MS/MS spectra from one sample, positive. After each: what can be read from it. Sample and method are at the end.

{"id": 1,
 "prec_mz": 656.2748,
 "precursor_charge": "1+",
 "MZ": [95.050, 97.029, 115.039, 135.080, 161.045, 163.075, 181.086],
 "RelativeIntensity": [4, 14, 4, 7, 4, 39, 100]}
Ion C27H46NO17+, likely [M+NH4]+ of C27H42O17; structure open. Likely class: Prenol lipids. Eluted at 4.5 min.
Fragment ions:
- 97.029 C5H5O2+
- 135.080 C9H11O+
- 161.045 C6H9O5+
- 163.075 C10H11O2+
- 181.086 C10H13O3+

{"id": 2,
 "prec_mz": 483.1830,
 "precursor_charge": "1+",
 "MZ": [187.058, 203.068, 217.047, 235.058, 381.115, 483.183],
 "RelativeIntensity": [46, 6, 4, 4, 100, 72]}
Ion C21H32NaO11+, likely [M+Na]+ of C21H32O11; structure open. Likely class: Prenol lipids. Eluted at 4.7 min.
Fragment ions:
- 187.058 C6H12NaO5+
- 203.068 C10H12NaO3+
- 381.115 C16H22NaO9+ (loss of C5H10O2)
- 483.183 precursor

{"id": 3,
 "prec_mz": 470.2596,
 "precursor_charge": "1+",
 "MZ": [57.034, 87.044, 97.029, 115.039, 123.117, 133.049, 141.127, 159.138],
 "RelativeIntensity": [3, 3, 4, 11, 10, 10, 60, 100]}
Ion C20H40NO11+, likely [M+NH4]+ of C20H36O11; structure open. Likely class: Fatty Acyls. Eluted at 4.3 min.
Fragment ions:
- 115.039 C5H7O3+
- 123.117 C9H15+
- 133.049 C5H9O4+
- 141.127 C9H17O+
- 159.138 C9H19O2+

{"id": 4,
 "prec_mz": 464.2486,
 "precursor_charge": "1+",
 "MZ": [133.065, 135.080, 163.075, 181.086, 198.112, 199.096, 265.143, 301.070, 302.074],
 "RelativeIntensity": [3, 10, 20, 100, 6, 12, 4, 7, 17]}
Ion C21H38NO10+, likely [M+NH4]+ of C21H34O10; structure open. Likely class: Prenol lipids. Eluted at 4.7 min.
Fragment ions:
- 135.080 C9H11O+
- 163.075 C10H11O2+
- 181.086 C10H13O3+
- 198.112 C10H16NO3+
- 199.096 C10H15O4+
Structure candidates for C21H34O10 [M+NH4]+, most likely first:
- CC(C)CC(=O)OC1OC=C(COC2OC(CO)CC(O)C2O)C2CC(O)C(CO)C12 (in silico): 9%
- CC(C)CC(=O)OC1OC=C(COC2CC(O)C(O)C(CO)O2)C2CC(O)C(CO)C12: 5%
- none of these: 86%

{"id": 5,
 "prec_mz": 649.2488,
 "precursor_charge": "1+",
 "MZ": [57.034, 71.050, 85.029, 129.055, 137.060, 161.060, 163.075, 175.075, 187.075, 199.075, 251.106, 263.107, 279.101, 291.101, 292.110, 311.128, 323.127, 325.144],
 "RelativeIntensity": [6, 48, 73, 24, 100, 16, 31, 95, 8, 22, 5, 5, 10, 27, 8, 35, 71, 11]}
Composition C32H41O14+; not identified further. Eluted at 4.2 min.
Fragment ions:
- 57.034 C3H5O+
- 71.050 C4H7O+
- 85.029 C4H5O2+
- 129.055 C6H9O3+
- 137.060 C8H9O2+
- 161.060 C10H9O2+
- 163.075 C10H11O2+
- 175.075 C11H11O2+
- 187.075 C12H11O2+
- 199.075 C13H11O2+
- 251.106 C17H15O2+
- 263.107 C18H15O2+
- 279.101 C18H15O3+
- 291.101 C19H15O3+
- 311.128 C19H19O4+
- 323.127 C20H19O4+
- 325.144 C20H21O4+

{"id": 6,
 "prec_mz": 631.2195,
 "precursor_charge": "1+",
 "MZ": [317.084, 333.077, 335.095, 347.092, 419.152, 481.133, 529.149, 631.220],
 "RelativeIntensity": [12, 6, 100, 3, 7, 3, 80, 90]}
Composition C26H40NaO16+; not identified further. Eluted at 4.4 min.
Fragment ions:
- 317.084 C11H18NaO9+
- 333.077 C20H13O5+
- 335.095 C11H20NaO10+
- 419.152 C16H28NaO11+
- 631.220 precursor

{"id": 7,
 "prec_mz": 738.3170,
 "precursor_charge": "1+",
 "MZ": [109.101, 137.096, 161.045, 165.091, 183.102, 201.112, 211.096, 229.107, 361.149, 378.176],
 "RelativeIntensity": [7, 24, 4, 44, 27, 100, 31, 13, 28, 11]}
Best ion formula, uncertain: C32H52NO18+. Eluted at 4.0 min.
Fragment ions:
- 109.101 C8H13+
- 137.096 C9H13O+
- 165.091 C10H13O2+
- 183.102 C10H15O3+
- 201.112 C10H17O4+
- 211.096 C11H15O4+
- 229.107 C11H17O5+
- 361.149 C16H25O9+
- 378.176 C16H28NO9+

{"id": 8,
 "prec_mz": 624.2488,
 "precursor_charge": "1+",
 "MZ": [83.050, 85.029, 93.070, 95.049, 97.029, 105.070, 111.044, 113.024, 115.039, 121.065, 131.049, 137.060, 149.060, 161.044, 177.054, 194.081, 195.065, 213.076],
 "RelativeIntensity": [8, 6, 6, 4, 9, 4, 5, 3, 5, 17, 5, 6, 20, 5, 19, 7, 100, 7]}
Composition C26H42NO16+; not identified further. Eluted at 4.6 min.
Fragment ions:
- 83.050 C5H7O+
- 85.029 C4H5O2+
- 93.070 C7H9+
- 95.049 C6H7O+
- 97.029 C5H5O2+
- 105.070 C8H9+
- 111.044 C6H7O2+
- 115.039 C5H7O3+
- 121.065 C8H9O+
- 131.049 C9H7O+
- 137.060 C8H9O2+
- 149.060 C9H9O2+
- 161.044 C6H9O5+
- 177.054 C10H9O3+
- 194.081 C10H12NO3+
- 195.065 C10H11O4+
- 213.076 C10H13O5+

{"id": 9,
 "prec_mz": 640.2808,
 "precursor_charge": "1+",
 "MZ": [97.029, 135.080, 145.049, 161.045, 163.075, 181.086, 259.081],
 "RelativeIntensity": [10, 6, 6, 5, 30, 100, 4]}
Ion C27H46NO16+, likely [M+NH4]+ of C27H42O16; structure open. Likely class: Prenol lipids. Eluted at 4.3 min.
Fragment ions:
- 97.029 C5H5O2+
- 135.080 C9H11O+
- 145.049 C6H9O4+
- 161.045 C6H9O5+
- 163.075 C10H11O2+
- 181.086 C10H13O3+

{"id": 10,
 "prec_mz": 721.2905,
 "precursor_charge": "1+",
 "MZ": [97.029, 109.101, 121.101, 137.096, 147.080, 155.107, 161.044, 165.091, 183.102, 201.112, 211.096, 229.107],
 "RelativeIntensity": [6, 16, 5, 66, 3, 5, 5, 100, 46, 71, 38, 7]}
Best ion formula, uncertain: C32H49O18+. Eluted at 3.9 min.
Fragment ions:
- 97.029 C5H5O2+
- 109.101 C8H13+
- 121.101 C9H13+
- 137.096 C9H13O+
- 155.107 C9H15O2+
- 161.044 C6H9O5+
- 165.091 C10H13O2+
- 183.102 C10H15O3+
- 201.112 C10H17O4+
- 211.096 C11H15O4+
- 229.107 C11H17O5+

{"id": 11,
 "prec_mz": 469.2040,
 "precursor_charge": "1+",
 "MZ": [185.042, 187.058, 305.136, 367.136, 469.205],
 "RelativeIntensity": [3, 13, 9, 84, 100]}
Ion C21H34NaO10+, likely [M+Na]+ of C21H34O10; structure open. Likely class: Prenol lipids. Eluted at 4.7 min.
Fragment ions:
- 187.058 C6H12NaO5+
- 305.136 C15H22NaO5+ (loss of C6H12O5)
- 367.136 C16H24NaO8+ (loss of C5H10O2)
- 469.205 precursor
Structure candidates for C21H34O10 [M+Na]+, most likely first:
- CC(C)CC(=O)OC1OC=C(COC2CC(O)C(O)C(CO)O2)C2CC(O)C(CO)C12: 7%
- CC(C)CC(=O)OC1OC=C(COC2OC(CO)CC(O)C2O)C2CC(O)C(CO)C12 (in silico): 6%
- none of these: 87%

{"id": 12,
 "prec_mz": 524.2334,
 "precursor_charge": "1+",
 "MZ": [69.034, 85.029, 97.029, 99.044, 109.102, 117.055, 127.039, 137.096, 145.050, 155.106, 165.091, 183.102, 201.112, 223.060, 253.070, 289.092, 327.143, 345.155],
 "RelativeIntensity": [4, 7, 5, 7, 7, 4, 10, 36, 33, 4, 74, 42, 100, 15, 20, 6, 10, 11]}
Ion C22H38NO13+, likely [M+NH4]+ of C22H34O13; structure open. Eluted at 3.9 min.
Fragment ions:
- 69.034 C4H5O+
- 85.029 C4H5O2+
- 97.029 C5H5O2+
- 99.044 C5H7O2+
- 109.102 C8H13+
- 127.039 C6H7O3+
- 137.096 C9H13O+
- 145.050 C6H9O4+
- 165.091 C10H13O2+
- 183.102 C10H15O3+
- 201.112 C10H17O4+
- 223.060 C11H11O5+
- 253.070 C12H13O6+
- 289.092 C12H17O8+
- 327.143 C16H23O7+ (loss of C6H15NO6)
- 345.155 C16H25O8+ (loss of C6H13NO5)

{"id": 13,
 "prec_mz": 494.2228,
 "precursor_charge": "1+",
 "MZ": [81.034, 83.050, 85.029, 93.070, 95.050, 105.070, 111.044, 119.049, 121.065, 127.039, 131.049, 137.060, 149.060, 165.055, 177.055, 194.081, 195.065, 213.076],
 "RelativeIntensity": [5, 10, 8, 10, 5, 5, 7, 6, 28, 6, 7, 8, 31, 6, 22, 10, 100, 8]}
Ion C21H36NO12+, likely [M+NH4]+ of C21H32O12; structure open. Likely class: Organooxygen compounds. Eluted at 4.6 min.
Fragment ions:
- 81.034 C5H5O+
- 83.050 C5H7O+
- 85.029 C4H5O2+
- 93.070 C7H9+
- 95.050 C6H7O+
- 105.070 C8H9+
- 111.044 C6H7O2+
- 119.049 C8H7O+
- 121.065 C8H9O+
- 127.039 C6H7O3+
- 131.049 C9H7O+
- 137.060 C8H9O2+
- 149.060 C9H9O2+
- 165.055 C9H9O3+
- 177.055 C10H9O3+
- 194.081 C10H12NO3+
- 195.065 C10H11O4+
- 213.076 C10H13O5+

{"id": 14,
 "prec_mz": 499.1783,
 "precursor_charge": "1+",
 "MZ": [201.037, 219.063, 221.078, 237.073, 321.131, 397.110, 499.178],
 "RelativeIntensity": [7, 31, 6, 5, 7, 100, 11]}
Ion C21H32NaO12+, likely [M+Na]+ of C21H32O12; structure open. Likely class: Prenol lipids. Eluted at 4.5 min.
Fragment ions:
- 201.037 C6H10NaO6+
- 219.063 C10H12NaO4+
- 221.078 C10H14NaO4+
- 237.073 C10H14NaO5+
- 321.131 C15H22NaO6+ (loss of C6H10O6)
- 397.110 C16H22NaO10+ (loss of C5H10O2)
- 499.178 precursor
Structure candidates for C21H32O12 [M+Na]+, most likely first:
- CC(C)CC(=O)OC1OC=C(COC2OC(CO)C(O)C(=O)C2O)C2CC(O)C(O)(CO)C12 (in silico): 8%
- Kanokoside A, CC(C)CC(=O)OC1OC=C(COC2OC(CO)C(O)C(O)C2O)C2C3OC3C(O)(CO)C12: 3%
- none of these: 89%

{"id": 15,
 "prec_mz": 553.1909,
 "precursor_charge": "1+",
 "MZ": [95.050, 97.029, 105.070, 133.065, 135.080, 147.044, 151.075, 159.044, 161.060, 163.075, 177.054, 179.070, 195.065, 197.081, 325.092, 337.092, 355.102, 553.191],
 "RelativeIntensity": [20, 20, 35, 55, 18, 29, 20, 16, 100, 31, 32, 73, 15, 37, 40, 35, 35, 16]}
Composition C26H33O13+; not identified further. Eluted at 4.5 min.
Fragment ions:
- 95.050 C6H7O+
- 97.029 C5H5O2+
- 105.070 C8H9+
- 133.065 C9H9O+
- 135.080 C9H11O+
- 147.044 C9H7O2+
- 151.075 C9H11O2+
- 159.044 C10H7O2+
- 161.060 C10H9O2+
- 163.075 C10H11O2+
- 177.054 C10H9O3+
- 179.070 C10H11O3+
- 195.065 C10H11O4+
- 197.081 C10H13O4+
- 325.092 C15H17O8+
- 337.092 C16H17O8+
- 355.102 C16H19O9+ (loss of C10H14O4)
- 553.191 precursor

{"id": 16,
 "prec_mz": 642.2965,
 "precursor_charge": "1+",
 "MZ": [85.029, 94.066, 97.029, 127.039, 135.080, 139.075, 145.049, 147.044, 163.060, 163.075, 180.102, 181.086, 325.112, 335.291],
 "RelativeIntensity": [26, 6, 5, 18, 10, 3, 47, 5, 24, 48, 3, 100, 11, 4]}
Ion C27H48NO16+, likely [M+NH4]+ of C27H44O16; structure open. Likely class: Prenol lipids. Eluted at 4.2 min.
Fragment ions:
- 85.029 C4H5O2+
- 97.029 C5H5O2+
- 127.039 C6H7O3+
- 135.080 C9H11O+
- 145.049 C6H9O4+
- 147.044 C9H7O2+
- 163.060 C6H11O5+
- 163.075 C10H11O2+
- 181.086 C10H13O3+
- 325.112 C12H21O10+

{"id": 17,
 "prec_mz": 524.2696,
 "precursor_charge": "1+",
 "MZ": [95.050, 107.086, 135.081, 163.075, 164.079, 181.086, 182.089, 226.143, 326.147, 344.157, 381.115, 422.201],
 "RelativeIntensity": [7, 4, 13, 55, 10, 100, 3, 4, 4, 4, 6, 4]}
Ion C23H42NO12+, likely [M+NH4]+ of C23H38O12; structure open. Likely class: Prenol lipids. Eluted at 4.5 min.
Fragment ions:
- 95.050 C6H7O+
- 135.081 C9H11O+
- 163.075 C10H11O2+
- 181.086 C10H13O3+
- 226.143 C12H20NO3+
- 422.201 C18H32NO10+ (loss of C5H10O2)

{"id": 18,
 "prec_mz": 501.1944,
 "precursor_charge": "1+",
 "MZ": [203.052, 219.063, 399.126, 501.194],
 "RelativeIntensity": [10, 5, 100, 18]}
Ion C21H34NaO12+, likely [M+Na]+ of C21H34O12; structure open. Likely class: Prenol lipids. Eluted at 4.2 min.
Fragment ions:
- 203.052 C6H12NaO6+
- 219.063 C10H12NaO4+
- 399.126 C16H24NaO10+ (loss of C5H10O2)
- 501.194 precursor
Structure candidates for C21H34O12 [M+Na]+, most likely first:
- Kanokoside B, CC(C)CC(=O)OC1OC=C(COC2OC(CO)C(O)C(O)C2O)C2CC(O)C(O)(CO)C12: 13%
- none of these: 87%

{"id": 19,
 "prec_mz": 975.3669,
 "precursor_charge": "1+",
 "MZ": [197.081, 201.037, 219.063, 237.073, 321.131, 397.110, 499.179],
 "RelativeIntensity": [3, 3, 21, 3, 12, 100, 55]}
Composition C42H64NaO24+; not identified further. Likely class: Prenol lipids. Eluted at 4.5 min.
Fragment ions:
- 219.063 C10H12NaO4+
- 321.131 C15H22NaO6+
- 397.110 C16H22NaO10+
- 499.179 C21H32NaO12+

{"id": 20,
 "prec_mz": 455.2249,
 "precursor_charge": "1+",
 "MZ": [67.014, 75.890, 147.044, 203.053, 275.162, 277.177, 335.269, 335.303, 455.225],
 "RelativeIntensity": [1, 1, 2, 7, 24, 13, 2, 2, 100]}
Ion C21H36NaO9+, likely [M+Na]+ of C21H36O9; structure open. Eluted at 4.3 min.
Fragment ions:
- 147.044 C9H7O2+
- 203.053 C6H12NaO6+
- 275.162 C15H24NaO3+ (loss of C6H12O6)
- 277.177 C15H26NaO3+ (loss of C6H10O6)
- 455.225 precursor

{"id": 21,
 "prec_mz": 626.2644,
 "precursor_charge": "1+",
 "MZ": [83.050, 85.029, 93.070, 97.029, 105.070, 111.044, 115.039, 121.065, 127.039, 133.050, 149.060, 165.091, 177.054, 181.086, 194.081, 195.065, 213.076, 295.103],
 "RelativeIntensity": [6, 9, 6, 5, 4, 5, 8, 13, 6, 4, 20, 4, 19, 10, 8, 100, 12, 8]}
Ion C26H44NO16+, likely [M+NH4]+ of C26H40O16; structure open. Eluted at 4.5 min.
Fragment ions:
- 83.050 C5H7O+
- 85.029 C4H5O2+
- 93.070 C7H9+
- 97.029 C5H5O2+
- 105.070 C8H9+
- 111.044 C6H7O2+
- 115.039 C5H7O3+
- 121.065 C8H9O+
- 127.039 C6H7O3+
- 133.050 C5H9O4+
- 149.060 C9H9O2+
- 165.091 C10H13O2+
- 177.054 C10H9O3+
- 181.086 C10H13O3+
- 194.081 C10H12NO3+
- 195.065 C10H11O4+
- 213.076 C10H13O5+
- 295.103 C11H19O9+
Structure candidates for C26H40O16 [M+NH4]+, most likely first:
- CC(C)CC(=O)OC1OC=C(COC2OC(COC3OCC(O)(CO)C3O)C(O)C(O)C2O)C2C3OC3C(O)(CO)C12 (in silico): 13%
- CC(C)CC(=O)OC1OC=C(COC2OC(CO)C(OC3OCC(O)(CO)C3O)C(O)C2O)C2C3OC3C(O)(CO)C12 (in silico): 4%
- CC(C)CC(=O)OC1OC=C(COC2OC(COC3OCC(O)C(O)C3O)C(O)C(O)C2O)C2C3OC3C(O)(CO)C12 (in silico): 3%
- none of these: 80%

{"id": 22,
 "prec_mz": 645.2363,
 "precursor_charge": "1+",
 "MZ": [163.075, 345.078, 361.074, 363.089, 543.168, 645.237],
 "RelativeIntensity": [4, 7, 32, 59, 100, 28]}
Ion C27H42NaO16+, likely [M+Na]+ of C27H42O16; structure open. Likely class: Prenol lipids. Eluted at 4.3 min.
Fragment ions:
- 163.075 C10H11O2+
- 345.078 C12H18NaO10+
- 361.074 C12H18NaO11+
- 363.089 C12H20NaO11+
- 543.168 C22H32NaO14+ (loss of C5H10O2)
- 645.237 precursor
Structure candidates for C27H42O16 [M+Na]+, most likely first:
- CC(C)CC(=O)OC1OC=C(COC2OC(COC3OC(CO)C(O)C(O)C3O)C(O)C(O)C2=O)C2CC(O)C(CO)C12 (in silico): 12%
- CC(C)CC(=O)OC1OC=C(COC2OC(CO)C(O)C(=O)C2OC2OC(CO)C(O)C(O)C2O)C2CC(O)C(CO)C12 (in silico): 4%
- none of these: 84%

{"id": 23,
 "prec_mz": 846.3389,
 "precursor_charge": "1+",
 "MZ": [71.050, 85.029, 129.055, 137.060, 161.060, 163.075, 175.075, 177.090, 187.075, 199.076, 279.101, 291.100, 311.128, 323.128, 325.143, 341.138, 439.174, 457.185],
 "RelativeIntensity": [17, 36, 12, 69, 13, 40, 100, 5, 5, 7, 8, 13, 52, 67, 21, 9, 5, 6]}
Ion C38H56NO20+, likely [M+NH4]+ of C38H52O20; structure open. Eluted at 4.2 min.
Fragment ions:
- 71.050 C4H7O+
- 85.029 C4H5O2+
- 129.055 C6H9O3+
- 137.060 C8H9O2+
- 161.060 C10H9O2+
- 163.075 C10H11O2+
- 175.075 C11H11O2+
- 177.090 C11H13O2+
- 187.075 C12H11O2+
- 199.076 C13H11O2+
- 279.101 C18H15O3+
- 291.100 C19H15O3+
- 311.128 C19H19O4+
- 323.128 C20H19O4+
- 325.143 C20H21O4+
- 341.138 C20H21O5+
- 439.174 C25H27O7+
- 457.185 C25H29O8+

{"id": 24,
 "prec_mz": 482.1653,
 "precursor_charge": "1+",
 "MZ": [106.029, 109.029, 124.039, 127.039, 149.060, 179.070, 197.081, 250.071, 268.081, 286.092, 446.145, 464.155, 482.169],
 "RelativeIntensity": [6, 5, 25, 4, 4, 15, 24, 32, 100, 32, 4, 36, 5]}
Composition C22H28NO11+; not identified further. Likely class: Prenol lipids. Eluted at 3.9 min.
Fragment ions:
- 106.029 C6H4NO+
- 109.029 C6H5O2+
- 124.039 C6H6NO2+
- 149.060 C9H9O2+
- 179.070 C10H11O3+
- 197.081 C10H13O4+
- 250.071 C12H12NO5+
- 268.081 C12H14NO6+
- 286.092 C12H16NO7+ (loss of C10H12O4)
- 464.155 C22H26NO10+ (loss of H2O)
- 482.169 precursor

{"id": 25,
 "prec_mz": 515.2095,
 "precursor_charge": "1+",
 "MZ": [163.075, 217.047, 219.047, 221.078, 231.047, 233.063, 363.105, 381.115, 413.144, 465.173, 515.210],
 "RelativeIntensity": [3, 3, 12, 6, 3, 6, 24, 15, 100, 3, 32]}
Ion C22H36NaO12+, likely [M+Na]+ of C22H36O12; structure open. Eluted at 4.6 min.
Fragment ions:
- 219.047 C6H12NaO7+
- 221.078 C10H14NaO4+
- 233.063 C7H14NaO7+
- 381.115 C16H22NaO9+ (loss of C6H14O3)
- 515.210 precursor

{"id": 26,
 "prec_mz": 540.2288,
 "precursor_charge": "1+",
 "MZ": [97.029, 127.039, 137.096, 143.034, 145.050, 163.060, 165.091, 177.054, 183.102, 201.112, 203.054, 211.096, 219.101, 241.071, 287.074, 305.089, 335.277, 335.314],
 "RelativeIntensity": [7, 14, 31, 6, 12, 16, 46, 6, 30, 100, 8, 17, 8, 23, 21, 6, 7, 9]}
Best ion formula, uncertain: C22H38NO14+. Eluted at 4.0 min.
Fragment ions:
- 97.029 C5H5O2+
- 127.039 C6H7O3+
- 137.096 C9H13O+
- 143.034 C6H7O4+
- 145.050 C6H9O4+
- 163.060 C6H11O5+
- 165.091 C10H13O2+
- 177.054 C10H9O3+
- 183.102 C10H15O3+
- 201.112 C10H17O4+
- 203.054 C8H11O6+
- 211.096 C11H15O4+
- 219.101 C13H15O3+
- 241.071 C11H13O6+
- 305.089 C12H17O9+

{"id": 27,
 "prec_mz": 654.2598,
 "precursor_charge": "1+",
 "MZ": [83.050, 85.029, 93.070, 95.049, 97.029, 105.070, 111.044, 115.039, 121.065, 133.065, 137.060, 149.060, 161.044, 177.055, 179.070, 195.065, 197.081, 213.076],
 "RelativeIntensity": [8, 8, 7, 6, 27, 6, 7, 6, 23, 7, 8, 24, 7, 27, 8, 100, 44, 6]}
Ion C27H44NO17+, likely [M+NH4]+ of C27H40O17; structure open. Likely class: Organooxygen compounds. Eluted at 4.3 min.
Fragment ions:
- 83.050 C5H7O+
- 85.029 C4H5O2+
- 93.070 C7H9+
- 95.049 C6H7O+
- 97.029 C5H5O2+
- 105.070 C8H9+
- 111.044 C6H7O2+
- 115.039 C5H7O3+
- 121.065 C8H9O+
- 133.065 C9H9O+
- 137.060 C8H9O2+
- 149.060 C9H9O2+
- 161.044 C6H9O5+
- 177.055 C10H9O3+
- 179.070 C10H11O3+
- 195.065 C10H11O4+
- 197.081 C10H13O4+
- 213.076 C10H13O5+

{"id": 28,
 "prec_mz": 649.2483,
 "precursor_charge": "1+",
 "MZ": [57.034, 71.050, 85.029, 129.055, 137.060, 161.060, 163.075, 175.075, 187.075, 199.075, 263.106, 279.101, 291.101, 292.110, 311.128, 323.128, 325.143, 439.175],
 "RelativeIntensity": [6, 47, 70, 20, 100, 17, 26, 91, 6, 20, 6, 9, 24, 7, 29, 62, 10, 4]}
Composition C32H41O14+; not identified further. Eluted at 4.6 min.
Fragment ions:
- 57.034 C3H5O+
- 71.050 C4H7O+
- 85.029 C4H5O2+
- 129.055 C6H9O3+
- 137.060 C8H9O2+
- 161.060 C10H9O2+
- 163.075 C10H11O2+
- 175.075 C11H11O2+
- 187.075 C12H11O2+
- 199.075 C13H11O2+
- 263.106 C18H15O2+
- 279.101 C18H15O3+
- 291.101 C19H15O3+
- 311.128 C19H19O4+
- 323.128 C20H19O4+
- 325.143 C20H21O4+
- 439.175 C25H27O7+

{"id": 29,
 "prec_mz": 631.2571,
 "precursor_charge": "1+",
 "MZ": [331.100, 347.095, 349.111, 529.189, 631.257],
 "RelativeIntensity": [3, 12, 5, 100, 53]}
Ion C27H44NaO15+, likely [M+Na]+ of C27H44O15; structure open. Likely class: Prenol lipids. Eluted at 4.3 min.
Fragment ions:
- 347.095 C12H20NaO10+
- 349.111 C12H22NaO10+
- 631.257 precursor

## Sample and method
Source: Valeriana officinalis
MS platform: Orbitrap Fusion
Run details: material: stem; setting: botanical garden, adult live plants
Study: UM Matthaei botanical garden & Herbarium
Keywords: Plant peptides
Repository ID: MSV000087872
